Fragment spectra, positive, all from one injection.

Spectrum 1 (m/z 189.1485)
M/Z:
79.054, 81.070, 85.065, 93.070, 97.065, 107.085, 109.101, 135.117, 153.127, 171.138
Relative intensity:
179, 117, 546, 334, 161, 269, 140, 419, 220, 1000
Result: Composition C10H21O3+; not identified further. (p = 1.00). RT = 2.0 min.
Assigned peaks: 79.054: C6H7+; 81.070: C6H9+; 85.065: C5H9O+; 93.070: C7H9+ loss of C3H12O3; 97.065: C6H9O+ loss of C4H12O2; 107.085: C8H11+ loss of C2H10O3; 109.101: C8H13+ loss of C2H8O3; 135.117: C10H15+ loss of 3 H2O; 153.127: C10H17O+ loss of 2 H2O; 171.138: C10H19O2+ loss of H2O

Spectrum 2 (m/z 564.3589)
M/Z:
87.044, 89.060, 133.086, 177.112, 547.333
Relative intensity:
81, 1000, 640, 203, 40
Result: dodecaethylene glycol, C24H50O13, [M+NH4]+, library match (level 2). SMILES OCCOCCOCCOCCOCCOCCOCCOCCOCCOCCOCCOCCO. RT = 2.4 min.
Assigned peaks: 87.044: C4H7O2+; 89.060: C4H9O2+; 133.086: C6H13O3+; 177.112: C8H17O4+; 547.333: C24H51O13+ loss of NH3

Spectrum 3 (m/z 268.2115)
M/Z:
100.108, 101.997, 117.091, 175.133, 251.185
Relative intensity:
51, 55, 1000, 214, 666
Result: Likely formula C12H26O5 ([M+NH4]+, ion C12H30NO5+). Class: Organooxygen compounds. (p = 0.98). RT = 2.4 min.
Ranked candidates for C12H26O5 [M+NH4]+: 3-[3-[3-(3-hydroxypropoxy)propoxy]propoxy]propan-1-ol, OCCCOCCCOCCCOCCCO: 22%; CC(O)COCC(C)OC(C)COCC(C)O: 10%; CC(O)COC(C)COCC(C)OCC(C)O: 3%; other: 65%
Assigned peaks: 117.091: C6H13O2+; 175.133: C9H19O3+ loss of C3H11NO2; 251.185: C12H27O5+ loss of NH3

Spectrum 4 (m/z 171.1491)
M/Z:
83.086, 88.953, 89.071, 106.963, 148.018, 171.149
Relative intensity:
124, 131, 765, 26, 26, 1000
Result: Likely formula C9H18N2O ([M+H]+, ion C9H19N2O+). (p = 0.93). RT = 2.8 min.
Ranked candidates for C9H18N2O [M+H]+: 2-amino-N-cyclohexylpropanamide, CC(N)C(=O)NC1CCCCC1: 8%; 2-(methylamino)-N-(1-methylcyclopentyl)acetamide, CNCC(=O)NC1(C)CCCC1: 4%; 1-Cyclohexyl-3-ethylurea, CCNC(=O)NC1CCCCC1: 4%; other: 84%
Assigned peaks: 83.086: C6H11+ loss of C3H8N2O; 89.071: C3H9N2O+ loss of C6H10; 171.149: precursor

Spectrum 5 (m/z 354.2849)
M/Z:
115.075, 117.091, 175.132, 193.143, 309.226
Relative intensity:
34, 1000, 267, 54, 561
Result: Likely formula C17H36O6 ([M+NH4]+, ion C17H40NO6+). (p = 0.98). RT = 2.8 min.
Ranked candidates for C17H36O6 [M+NH4]+: CCOCC(C)OCC(C)OCC(C)OCC(C)OCC(C)O: 43%; CCOC(C)COC(C)COC(C)COC(C)COC(C)CO: 11%; CCOCCCOCCCOCCCOCCCOCCCO (in silico): 3%; other: 43%
Assigned peaks: 117.091: C6H13O2+; 175.132: C9H19O3+; 193.143: C9H21O4+; 309.226: C15H33O6+ loss of C2H7N

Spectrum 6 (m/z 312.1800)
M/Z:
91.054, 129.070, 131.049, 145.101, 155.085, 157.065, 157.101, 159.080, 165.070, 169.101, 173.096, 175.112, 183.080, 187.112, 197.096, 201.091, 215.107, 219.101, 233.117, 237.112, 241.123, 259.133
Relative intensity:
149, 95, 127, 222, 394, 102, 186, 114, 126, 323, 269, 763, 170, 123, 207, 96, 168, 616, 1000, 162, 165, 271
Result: Likely formula C16H22O5 ([M+NH4]+, ion C16H26NO5+). (p = 0.92). RT = 3.2 min.
Assigned peaks: 91.054: C7H7+; 129.070: C10H9+; 131.049: C9H7O+; 145.101: C11H13+; 155.085: C12H11+; 157.065: C11H9O+; 157.101: C12H13+; 159.080: C11H11O+; 165.070: C13H9+; 169.101: C13H13+; 175.112: C12H15O+; 183.080: C13H11O+; 187.112: C13H15O+; 197.096: C14H13O+; 201.091: C13H13O2+; 215.107: C14H15O2+ loss of C2H11NO3; 219.101: C13H15O3+ loss of C3H11NO2; 233.117: C14H17O3+ loss of C2H9NO2; 237.112: C13H17O4+ loss of C3H9NO; 241.123: C16H17O2+ loss of H9NO3; 259.133: C16H19O3+ loss of 2 H2O + NH3

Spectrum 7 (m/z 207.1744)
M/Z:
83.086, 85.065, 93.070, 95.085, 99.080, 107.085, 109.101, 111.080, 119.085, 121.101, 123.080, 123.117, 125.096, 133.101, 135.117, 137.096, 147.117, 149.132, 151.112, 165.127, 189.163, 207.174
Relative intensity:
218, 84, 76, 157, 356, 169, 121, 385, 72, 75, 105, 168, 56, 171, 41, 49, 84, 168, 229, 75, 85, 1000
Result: Composition C14H23O+; not identified further. (p = 1.00). RT = 3.5 min.
Assigned peaks: 83.086: C6H11+; 85.065: C5H9O+; 93.070: C7H9+; 95.085: C7H11+; 99.080: C6H11O+; 107.085: C8H11+; 109.101: C8H13+ loss of C6H10O; 111.080: C7H11O+ loss of C7H12; 119.085: C9H11+ loss of C5H12O; 121.101: C9H13+ loss of C5H10O; 123.080: C8H11O+ loss of C6H12; 123.117: C9H15+ loss of C5H8O; 125.096: C8H13O+ loss of C6H10; 133.101: C10H13+ loss of C4H10O; 135.117: C10H15+ loss of C4H8O; 137.096: C9H13O+ loss of C5H10; 147.117: C11H15+ loss of C3H8O; 149.132: C11H17+ loss of C3H6O; 151.112: C10H15O+ loss of C4H8; 165.127: C11H17O+ loss of C3H6; 189.163: C14H21+ loss of H2O; 207.174: precursor

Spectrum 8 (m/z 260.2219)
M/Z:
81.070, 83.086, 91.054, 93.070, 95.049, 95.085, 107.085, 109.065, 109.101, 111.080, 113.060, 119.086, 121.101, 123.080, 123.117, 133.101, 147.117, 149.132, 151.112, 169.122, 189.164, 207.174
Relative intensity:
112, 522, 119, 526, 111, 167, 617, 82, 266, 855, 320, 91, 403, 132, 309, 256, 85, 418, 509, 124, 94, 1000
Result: Likely formula C14H26O3 ([M+NH4]+, ion C14H30NO3+). (p = 0.85). RT = 3.5 min.
Assigned peaks: 81.070: C6H9+; 83.086: C6H11+; 91.054: C7H7+; 93.070: C7H9+; 95.049: C6H7O+; 95.085: C7H11+; 107.085: C8H11+; 109.065: C7H9O+; 109.101: C8H13+; 111.080: C7H11O+; 113.060: C6H9O2+; 119.086: C9H11+; 121.101: C9H13+; 123.080: C8H11O+; 123.117: C9H15+; 133.101: C10H13+; 147.117: C11H15+; 149.132: C11H17+; 189.164: C14H21+ loss of H9NO3; 207.174: C14H23O+ loss of 2 H2O + NH3

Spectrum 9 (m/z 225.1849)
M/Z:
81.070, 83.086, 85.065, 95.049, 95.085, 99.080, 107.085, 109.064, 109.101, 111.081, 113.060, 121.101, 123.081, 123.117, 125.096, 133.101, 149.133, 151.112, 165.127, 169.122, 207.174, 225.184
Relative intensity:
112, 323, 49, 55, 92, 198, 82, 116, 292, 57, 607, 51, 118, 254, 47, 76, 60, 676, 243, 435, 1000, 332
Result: Likely formula C14H24O2 ([M+H]+, ion C14H25O2+). (p = 0.74). RT = 3.5 min.
Assigned peaks: 81.070: C6H9+; 83.086: C6H11+; 85.065: C5H9O+; 95.049: C6H7O+; 95.085: C7H11+; 99.080: C6H11O+; 107.085: C8H11+; 109.064: C7H9O+; 109.101: C8H13+; 111.081: C7H11O+; 113.060: C6H9O2+; 121.101: C9H13+; 123.081: C8H11O+; 123.117: C9H15+; 125.096: C8H13O+; 149.133: C11H17+ loss of C3H8O2; 151.112: C10H15O+ loss of C4H10O; 165.127: C11H17O+ loss of C3H8O; 169.122: C10H17O2+ loss of C4H8; 207.174: C14H23O+ loss of H2O; 225.184: precursor

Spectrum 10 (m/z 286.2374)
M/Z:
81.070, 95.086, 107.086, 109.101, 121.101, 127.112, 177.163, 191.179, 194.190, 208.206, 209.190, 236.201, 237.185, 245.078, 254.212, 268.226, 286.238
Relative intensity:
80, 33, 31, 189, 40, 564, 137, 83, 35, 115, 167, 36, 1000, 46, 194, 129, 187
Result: Composition C16H32NO3+; not identified further. (p = 0.94). RT = 3.9 min.
Assigned peaks: 81.070: C6H9+; 109.101: C8H13+; 121.101: C9H13+; 127.112: C8H15O+; 177.163: C13H21+; 191.179: C14H23+ loss of C2H9NO3; 208.206: C14H26N+ loss of C2H6O3; 209.190: C14H25O+ loss of C2H7NO2; 237.185: C15H25O2+ loss of CH7NO; 254.212: C15H28NO2+ loss of CH4O; 268.226: C16H30NO2+ loss of H2O; 286.238: precursor

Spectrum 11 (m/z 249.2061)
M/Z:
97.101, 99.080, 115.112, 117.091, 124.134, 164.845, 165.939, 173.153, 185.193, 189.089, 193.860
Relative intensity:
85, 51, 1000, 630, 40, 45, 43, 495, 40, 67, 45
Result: Likely formula C13H28O4 ([M+H]+, ion C13H29O4+). (p = 0.97). RT = 3.9 min.
Ranked candidates for C13H28O4 [M+H]+: Tri(propylene glycol) butyl ether, CCCCOCC(C)OCC(C)OCC(C)O: 30%; 2-[2-(2-butoxypropoxy)propoxy]propan-1-ol, CCCCOC(C)COC(C)COC(C)CO: 8%; 1-[1-(2-butoxypropoxy)propan-2-yloxy]propan-2-ol, CCCCOC(C)COCC(C)OCC(C)O: 4%; other: 58%
Assigned peaks: 97.101: C7H13+; 99.080: C6H11O+; 115.112: C7H15O+; 117.091: C6H13O2+; 173.153: C10H21O2+ loss of C3H8O2

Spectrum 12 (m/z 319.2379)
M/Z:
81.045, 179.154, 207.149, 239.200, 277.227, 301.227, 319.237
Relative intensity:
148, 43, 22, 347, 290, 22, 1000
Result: Tentative composition C19H31N2O2+. (p = 0.84). RT = 4.0 min.
Assigned peaks: 81.045: C4H5N2+; 179.154: C11H19N2+; 207.149: C12H19N2O+; 239.200: C15H27O2+ loss of C4H4N2; 277.227: C17H29N2O+ loss of C2H2O; 301.227: C19H29N2O+ loss of H2O; 319.237: precursor

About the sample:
Species: Pseudomonas
Instrument: Q Exactive
Preparation in this study: Crude Pseudomonas extract fractionated by SPE (20-100%) and numbered chromatographic fractions; LC-MS/MS on a Q Exactive.
Fraction: 17
Title: Fractions Pseudomonas
